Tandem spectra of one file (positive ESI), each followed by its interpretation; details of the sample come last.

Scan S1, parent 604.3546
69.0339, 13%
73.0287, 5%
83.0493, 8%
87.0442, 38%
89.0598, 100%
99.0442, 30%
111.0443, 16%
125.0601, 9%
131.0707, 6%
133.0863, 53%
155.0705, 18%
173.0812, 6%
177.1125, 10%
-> Likely formula C26H50O14 ([M+NH4]+, ion C26H54NO14+). Confidence 0.96. RT 2.7 min.
Peak formulas, by exact mass: 177.1125: C8H17O4+; 173.0812: C8H13O4+; 155.0705: C8H11O3+; 133.0863: C6H13O3+; 131.0707: C6H11O3+; 125.0601: C7H9O2+; 111.0443: C6H7O2+; 99.0442: C5H7O2+; 89.0598: C4H9O2+; 87.0442: C4H7O2+; 83.0493: C5H7O+; 73.0287: C3H5O2+; 69.0339: C4H5O+

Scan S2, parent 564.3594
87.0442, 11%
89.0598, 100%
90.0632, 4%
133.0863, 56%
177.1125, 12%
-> Putatively dodecaethylene glycol (C24H50O13, [M+NH4]+): OCCOCCOCCOCCOCCOCCOCCOCCOCCOCCOCCOCCO. Compound class: Organooxygen compounds. RT 2.7 min.
Peak formulas, by exact mass: 177.1125: C8H17O4+ (piece *CCOCCOCCOCCO); 133.0863: C6H13O3+ (piece *CCOCCOCCO); 89.0598: C4H9O2+ (piece *CCOCCO); 87.0442: C4H7O2+

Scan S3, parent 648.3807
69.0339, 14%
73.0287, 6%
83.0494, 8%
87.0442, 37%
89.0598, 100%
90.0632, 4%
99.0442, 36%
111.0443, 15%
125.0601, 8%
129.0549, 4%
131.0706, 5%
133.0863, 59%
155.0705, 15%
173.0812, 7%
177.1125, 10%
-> Likely formula C28H54O15 ([M+NH4]+, ion C28H58NO15+). Confidence 0.96. RT 2.8 min.
Peak formulas, by exact mass: 177.1125: C8H17O4+; 173.0812: C8H13O4+; 155.0705: C8H11O3+; 133.0863: C6H13O3+; 131.0706: C6H11O3+; 129.0549: C6H9O3+; 125.0601: C7H9O2+; 111.0443: C6H7O2+; 99.0442: C5H7O2+; 89.0598: C4H9O2+; 87.0442: C4H7O2+; 83.0494: C5H7O+; 73.0287: C3H5O2+; 69.0339: C4H5O+
Ranked candidates for C28H54O15 [M+NH4]+: OCCOCCOCCOCCOCCOCCOC1COC2C(OCCOCCOCCOCCOCCO)COC12 (in silico) (14%); other (86%)

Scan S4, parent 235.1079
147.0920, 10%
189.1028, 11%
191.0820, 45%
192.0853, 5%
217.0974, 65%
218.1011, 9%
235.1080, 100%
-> The ion is C12H15N2O3+. Confidence 1.00. RT 2.8 min.
Peak formulas, by exact mass: 235.1080: C12H15N2O3+ precursor; 217.0974: C12H13N2O2+ loss of H2O; 191.0820: C10H11N2O2+ loss of C2H4O; 189.1028: C11H13N2O+ loss of CH2O2; 147.0920: C9H11N2+ loss of C3H4O3

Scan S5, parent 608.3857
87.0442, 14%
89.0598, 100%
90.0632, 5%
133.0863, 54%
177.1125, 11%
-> Level 3: C26H54O14 | [M+NH4]+ | HO-PEG13-OH or isomer | OCCOCCOCCOCCOCCOCCOCCOCCOCCOCCOCCOCCOCCO. RT 2.8 min.
Peak formulas, by exact mass: 177.1125: C8H17O4+; 133.0863: C6H13O3+; 89.0598: C4H9O2+; 87.0442: C4H7O2+

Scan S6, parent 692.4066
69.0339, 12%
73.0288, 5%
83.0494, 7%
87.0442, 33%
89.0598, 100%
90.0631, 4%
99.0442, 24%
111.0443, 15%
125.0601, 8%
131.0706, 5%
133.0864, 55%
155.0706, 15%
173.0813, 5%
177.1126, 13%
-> Likely formula C30H58O16 ([M+NH4]+, ion C30H62NO16+). Confidence 0.97. RT 2.8 min.
Peak formulas, by exact mass: 177.1126: C8H17O4+; 173.0813: C8H13O4+; 155.0706: C8H11O3+; 133.0864: C6H13O3+; 131.0706: C6H11O3+; 125.0601: C7H9O2+; 111.0443: C6H7O2+; 99.0442: C5H7O2+; 89.0598: C4H9O2+; 87.0442: C4H7O2+; 83.0494: C5H7O+; 73.0288: C3H5O2+; 69.0339: C4H5O+

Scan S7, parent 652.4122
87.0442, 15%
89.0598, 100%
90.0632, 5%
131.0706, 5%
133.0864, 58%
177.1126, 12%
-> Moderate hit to HO-PEG14-OH, OCCOCCOCCOCCOCCOCCOCCOCCOCCOCCOCCOCCOCCOCCO; C28H58O15 as [M+NH4]+. The formula is firmer than the structure. RT 2.8 min.
Peak formulas, by exact mass: 177.1126: C8H17O4+; 133.0864: C6H13O3+; 131.0706: C6H11O3+; 89.0598: C4H9O2+; 87.0442: C4H7O2+

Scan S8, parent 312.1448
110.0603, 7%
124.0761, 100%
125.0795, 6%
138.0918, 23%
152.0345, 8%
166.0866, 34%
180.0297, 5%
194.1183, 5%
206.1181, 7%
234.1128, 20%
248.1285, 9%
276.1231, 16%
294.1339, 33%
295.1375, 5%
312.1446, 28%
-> The ion is C15H22NO6+. Confidence 0.99. RT 3.0 min.
Peak formulas, by exact mass: 312.1446: C15H22NO6+ precursor; 294.1339: C15H20NO5+ loss of H2O; 276.1231: C15H18NO4+ loss of 2 H2O; 248.1285: C14H18NO3+ loss of CH2O2 + H2O; 234.1128: C13H16NO3+ loss of C2H6O3; 206.1181: C12H16NO2+; 194.1183: C11H16NO2+; 180.0297: C8H6NO4+; 166.0866: C9H12NO2+; 152.0345: C7H6NO3+; 138.0918: C8H12NO+; 124.0761: C7H10NO+; 110.0603: C6H8NO+

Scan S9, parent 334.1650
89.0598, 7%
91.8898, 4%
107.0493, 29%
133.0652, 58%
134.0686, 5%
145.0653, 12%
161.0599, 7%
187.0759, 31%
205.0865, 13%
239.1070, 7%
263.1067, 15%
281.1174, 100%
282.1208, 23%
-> Likely formula C18H20O5 ([M+NH4]+, ion C18H24NO5+). Confidence 0.96. RT 3.0 min.
Peak formulas, by exact mass: 281.1174: C18H17O3+ loss of 2 H2O + NH3; 263.1067: C18H15O2+ loss of H9NO3; 239.1070: C16H15O2+ loss of C2H9NO3; 205.0865: C12H13O3+; 187.0759: C12H11O2+; 161.0599: C10H9O2+; 145.0653: C10H9O+; 133.0652: C9H9O+; 107.0493: C7H7O+

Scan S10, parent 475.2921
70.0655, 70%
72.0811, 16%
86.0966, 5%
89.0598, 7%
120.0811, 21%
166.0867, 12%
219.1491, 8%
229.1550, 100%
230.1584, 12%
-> The ion is C25H39N4O5+. Class: Polypeptides. Confidence 1.00. RT 3.1 min.
Peak formulas, by exact mass: 229.1550: C11H21N2O3+; 219.1491: C13H19N2O+; 166.0867: C9H12NO2+; 120.0811: C8H10N+; 86.0966: C5H12N+; 72.0811: C4H10N+; 70.0655: C4H8N+

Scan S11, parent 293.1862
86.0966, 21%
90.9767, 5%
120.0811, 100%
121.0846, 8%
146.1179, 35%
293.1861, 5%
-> Likely formula C16H24N2O3 ([M+H]+, ion C16H25N2O3+). Class: Carboxylic acids and derivatives. Confidence 0.98. RT 3.1 min.
Peak formulas, by exact mass: 293.1861: C16H25N2O3+ precursor; 146.1179: C7H16NO2+; 120.0811: C8H10N+; 86.0966: C5H12N+
Ranked candidates for C16H24N2O3 [M+H]+: COC(=O)C(CC(C)C)NC(=O)C(N)Cc1ccccc1 (46%); COC(=O)C(Cc1ccccc1)NC(=O)C(N)CC(C)C (7%); CCC(C)C(NC(=O)C(N)Cc1ccccc1)C(=O)OC (in silico) (3%); other (44%)

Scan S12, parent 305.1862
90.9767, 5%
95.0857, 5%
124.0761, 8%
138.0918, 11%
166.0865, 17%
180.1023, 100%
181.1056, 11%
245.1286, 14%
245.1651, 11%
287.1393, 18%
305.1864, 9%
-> The ion is C17H25N2O3+. Confidence 0.98. RT 3.1 min.
Peak formulas, by exact mass: 305.1864: C17H25N2O3+ precursor; 245.1651: C15H21N2O+ loss of C2H4O2; 245.1286: C14H17N2O2+ loss of C3H8O; 180.1023: C10H14NO2+; 166.0865: C9H12NO2+; 138.0918: C8H12NO+; 124.0761: C7H10NO+; 95.0857: C7H11+

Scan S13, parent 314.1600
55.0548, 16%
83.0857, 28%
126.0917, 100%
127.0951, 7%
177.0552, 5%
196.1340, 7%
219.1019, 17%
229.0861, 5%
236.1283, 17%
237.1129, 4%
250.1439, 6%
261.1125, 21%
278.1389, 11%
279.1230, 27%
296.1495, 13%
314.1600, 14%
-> The ion is C15H24NO6+. Class: Carboxylic acids and derivatives. Confidence 0.97. RT 3.1 min.
Peak formulas, by exact mass: 314.1600: C15H24NO6+ precursor; 296.1495: C15H22NO5+ loss of H2O; 279.1230: C15H19O5+ loss of H2O + NH3; 278.1389: C15H20NO4+ loss of 2 H2O; 261.1125: C15H17O4+ loss of 2 H2O + NH3; 250.1439: C14H20NO3+ loss of CH2O2 + H2O; 237.1129: C13H17O4+ loss of C2H7NO2; 236.1283: C13H18NO3+ loss of C2H6O3; 229.0861: C14H13O3+ loss of CH11NO3; 219.1019: C13H15O3+ loss of C2H9NO3; 196.1340: C11H18NO2+; 126.0917: C7H12NO+; 83.0857: C6H11+; 55.0548: C4H7+

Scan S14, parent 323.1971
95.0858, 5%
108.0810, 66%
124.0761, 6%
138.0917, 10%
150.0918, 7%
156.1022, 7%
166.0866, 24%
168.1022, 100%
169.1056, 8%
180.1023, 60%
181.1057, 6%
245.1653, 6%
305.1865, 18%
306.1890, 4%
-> Ion formula probably C17H27N2O4+. Confidence 0.64. RT 3.1 min.
Peak formulas, by exact mass: 305.1865: C17H25N2O3+ loss of H2O; 245.1653: C15H21N2O+ loss of C2H6O3; 180.1023: C10H14NO2+; 168.1022: C9H14NO2+; 166.0866: C9H12NO2+; 156.1022: C8H14NO2+; 150.0918: C9H12NO+; 138.0917: C8H12NO+; 124.0761: C7H10NO+; 108.0810: C7H10N+; 95.0858: C7H11+

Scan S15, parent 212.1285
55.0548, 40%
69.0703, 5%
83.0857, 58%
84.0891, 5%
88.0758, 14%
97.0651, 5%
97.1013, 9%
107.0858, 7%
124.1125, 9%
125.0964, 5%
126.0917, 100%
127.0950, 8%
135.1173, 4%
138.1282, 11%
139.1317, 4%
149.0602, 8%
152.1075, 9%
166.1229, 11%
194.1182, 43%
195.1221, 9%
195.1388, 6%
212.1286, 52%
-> Likely formula C11H17NO3 ([M+H]+, ion C11H18NO3+). Confidence 0.85. RT 3.2 min.
Peak formulas, by exact mass: 212.1286: C11H18NO3+ precursor; 194.1182: C11H16NO2+ loss of H2O; 166.1229: C10H16NO+ loss of CH2O2; 152.1075: C9H14NO+ loss of C2H4O2; 149.0602: C9H9O2+ loss of C2H9NO; 138.1282: C9H16N+ loss of C2H2O3; 135.1173: C10H15+ loss of CH3NO3; 126.0917: C7H12NO+ loss of C4H6O2; 125.0964: C8H13O+ loss of C3H5NO2; 124.1125: C8H14N+ loss of C3H4O3; 107.0858: C8H11+; 97.1013: C7H13+; 97.0651: C6H9O+; 88.0758: C4H10NO+; 83.0857: C6H11+; 69.0703: C5H9+; 55.0548: C4H7+

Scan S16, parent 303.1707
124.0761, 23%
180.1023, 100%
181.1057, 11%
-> Ion formula probably C17H23N2O3+. Confidence 0.53. RT 3.2 min.
Peak formulas, by exact mass: 180.1023: C10H14NO2+; 124.0761: C7H10NO+

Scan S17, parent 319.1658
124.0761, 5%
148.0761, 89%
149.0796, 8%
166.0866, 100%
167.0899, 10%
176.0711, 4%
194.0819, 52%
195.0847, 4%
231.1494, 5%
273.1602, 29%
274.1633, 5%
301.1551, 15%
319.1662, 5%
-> Likely formula C17H22N2O4 ([M+H]+, ion C17H23N2O4+). Confidence 0.96. RT 3.2 min.
Peak formulas, by exact mass: 319.1662: C17H23N2O4+ precursor; 301.1551: C17H21N2O3+ loss of H2O; 273.1602: C16H21N2O2+ loss of CH2O2; 231.1494: C14H19N2O+ loss of C3H4O3; 194.0819: C10H12NO3+; 176.0711: C10H10NO2+; 166.0866: C9H12NO2+; 148.0761: C9H10NO+; 124.0761: C7H10NO+

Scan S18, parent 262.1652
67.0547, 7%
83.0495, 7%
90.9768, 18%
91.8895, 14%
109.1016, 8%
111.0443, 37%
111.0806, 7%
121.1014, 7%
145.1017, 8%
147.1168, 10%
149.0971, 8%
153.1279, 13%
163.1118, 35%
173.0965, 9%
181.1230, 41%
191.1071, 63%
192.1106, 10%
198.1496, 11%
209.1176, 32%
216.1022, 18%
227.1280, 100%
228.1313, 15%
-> The ion is C12H24NO5+. Confidence 1.00. RT 3.2 min.
Peak formulas, by exact mass: 227.1280: C12H19O4+ loss of H2O + NH3; 209.1176: C12H17O3+ loss of 2 H2O + NH3; 198.1496: C11H20NO2+ loss of CH2O2 + H2O; 191.1071: C12H15O2+ loss of H9NO3; 181.1230: C11H17O2+ loss of CH7NO3; 173.0965: C12H13O+ loss of H11NO4; 163.1118: C11H15O+ loss of CH9NO4; 153.1279: C10H17O+; 149.0971: C10H13O+; 147.1168: C11H15+; 145.1017: C11H13+; 121.1014: C9H13+; 111.0806: C7H11O+; 111.0443: C6H7O2+; 109.1016: C8H13+; 83.0495: C5H7O+; 67.0547: C5H7+

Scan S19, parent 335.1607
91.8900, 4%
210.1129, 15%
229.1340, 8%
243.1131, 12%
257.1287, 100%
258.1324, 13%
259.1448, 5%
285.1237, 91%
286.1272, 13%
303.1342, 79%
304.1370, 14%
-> Likely formula C17H22N2O5 ([M+H]+, ion C17H23N2O5+). Confidence 0.99. RT 3.3 min.
Peak formulas, by exact mass: 303.1342: C16H19N2O4+ loss of CH4O; 285.1237: C16H17N2O3+ loss of CH6O2; 259.1448: C15H19N2O2+ loss of C2H4O3; 257.1287: C15H17N2O2+ loss of C2H6O3; 243.1131: C14H15N2O2+ loss of C3H8O3; 229.1340: C14H17N2O+; 210.1129: C11H16NO3+

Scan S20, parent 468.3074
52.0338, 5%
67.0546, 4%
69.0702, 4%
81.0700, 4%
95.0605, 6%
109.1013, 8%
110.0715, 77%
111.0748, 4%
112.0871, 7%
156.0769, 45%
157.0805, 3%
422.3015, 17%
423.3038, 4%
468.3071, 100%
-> Likely formula C24H41N3O6 ([M+H]+, ion C24H42N3O6+). Confidence 0.94. RT 3.3 min.
Peak formulas, by exact mass: 468.3071: C24H42N3O6+ precursor; 422.3015: C23H40N3O4+ loss of CH2O2; 156.0769: C6H10N3O2+; 112.0871: C5H10N3+; 110.0715: C5H8N3+; 109.1013: C8H13+; 95.0605: C5H7N2+; 81.0700: C6H9+; 69.0702: C5H9+; 67.0546: C5H7+

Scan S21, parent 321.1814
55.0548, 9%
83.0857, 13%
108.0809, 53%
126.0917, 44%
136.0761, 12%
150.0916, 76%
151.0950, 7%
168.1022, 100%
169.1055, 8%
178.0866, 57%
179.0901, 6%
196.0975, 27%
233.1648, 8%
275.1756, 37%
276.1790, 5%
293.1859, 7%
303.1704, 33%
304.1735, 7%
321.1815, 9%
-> Likely formula C17H24N2O4 ([M+H]+, ion C17H25N2O4+). Confidence 0.92. RT 3.3 min.
Peak formulas, by exact mass: 321.1815: C17H25N2O4+ precursor; 303.1704: C17H23N2O3+ loss of H2O; 293.1859: C16H25N2O3+ loss of CO; 275.1756: C16H23N2O2+ loss of CH2O2; 233.1648: C14H21N2O+ loss of C3H4O3; 196.0975: C10H14NO3+; 178.0866: C10H12NO2+; 168.1022: C9H14NO2+; 150.0916: C9H12NO+; 136.0761: C8H10NO+; 126.0917: C7H12NO+; 108.0809: C7H10N+; 83.0857: C6H11+; 55.0548: C4H7+

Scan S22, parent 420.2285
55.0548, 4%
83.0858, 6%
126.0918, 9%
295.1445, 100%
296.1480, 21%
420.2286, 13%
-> Likely formula C25H29N3O3 ([M+H]+, ion C25H30N3O3+). Confidence 0.70. RT 3.3 min.
Peak formulas, by exact mass: 420.2286: C25H30N3O3+ precursor; 295.1445: C18H19N2O2+; 126.0918: C7H12NO+; 83.0858: C6H11+; 55.0548: C4H7+

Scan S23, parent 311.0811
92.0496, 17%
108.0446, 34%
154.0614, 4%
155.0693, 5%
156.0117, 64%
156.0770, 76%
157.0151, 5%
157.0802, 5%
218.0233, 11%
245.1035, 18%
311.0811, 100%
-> Level 2: Sulfadimethoxine | C12H14N4O4S | [M+H]+ | c1(N)ccc(S(=O)(=O)Nc2cc(OC)nc(OC)n2)cc1 The isomer Sulfadoxine (COc1ncnc(NS(=O)(=O)c2ccc(N)cc2)c1OC) fits about as well. Belongs to Benzene and substituted derivatives. RT 3.4 min.
Peak formulas, by exact mass: 311.0811: C12H15N4O4S+ precursor; 245.1035: C12H13N4O2+ loss of H2O2S; 218.0233: C6H8N3O4S+ loss of C6H7N; 156.0770: C6H10N3O2+; 156.0117: C6H6NO2S+; 154.0614: C6H8N3O2+; 108.0446: C6H6NO+; 92.0496: C6H6N+

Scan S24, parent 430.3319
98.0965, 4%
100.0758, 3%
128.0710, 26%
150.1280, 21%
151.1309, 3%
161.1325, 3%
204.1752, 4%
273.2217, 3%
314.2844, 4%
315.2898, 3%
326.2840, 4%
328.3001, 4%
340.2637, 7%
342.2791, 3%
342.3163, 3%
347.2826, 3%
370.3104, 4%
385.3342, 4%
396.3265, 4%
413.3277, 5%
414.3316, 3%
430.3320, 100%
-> Likely formula C27H43NO3 ([M+H]+, ion C27H44NO3+). Confidence 0.82. RT 3.4 min.
Peak formulas, by exact mass: 430.3320: C27H44NO3+ precursor; 385.3342: C26H43NO+•; 370.3104: C25H40NO+ loss of C2H4O2; 347.2826: C22H37NO2+•; 342.3163: C24H40N+ loss of C3H4O3; 342.2791: C23H36NO+ loss of C4H8O2; 340.2637: C23H34NO+ loss of C4H10O2; 328.3001: C23H38N+; 326.2840: C23H36N+; 315.2898: C19H39O3+; 314.2844: C22H36N+; 273.2217: C19H29O+; 204.1752: C14H22N+; 161.1325: C12H17+; 150.1280: C10H16N+; 128.0710: C6H10NO2+; 100.0758: C5H10NO+; 98.0965: C6H12N+
Ranked candidates for C27H43NO3 [M+H]+: CC1CCC2C(C)C3C(CC4C5CC6OC67CC(O)CCC7(C)C5CCC43C)[N+]2([O-])C1 (9%); CC1=C2CC3C(CCC4CC(O)CCC43C)C2CCC2(C1)CC1C(CC(C)CN1O)O2 (4%); Peiminine, CC1CCC2N(C1)CC1C3CC4C(CC(=O)C5CC(O)CCC54C)C3CCC1C2(C)O (4%); other (83%)

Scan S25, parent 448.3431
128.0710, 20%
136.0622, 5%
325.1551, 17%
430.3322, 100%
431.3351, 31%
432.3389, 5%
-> The ion is C27H46NO4+. Class: Steroids and steroid derivatives. Confidence 0.96. RT 3.5 min.
Peak formulas, by exact mass: 430.3322: C27H44NO3+ loss of H2O; 128.0710: C6H10NO2+

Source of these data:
Species: Homo sapiens
Mass spectrometer: Q Exactive
Preparation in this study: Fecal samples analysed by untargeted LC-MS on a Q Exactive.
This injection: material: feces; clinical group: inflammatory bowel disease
Dataset: IBD Stool Samples Metabolomics
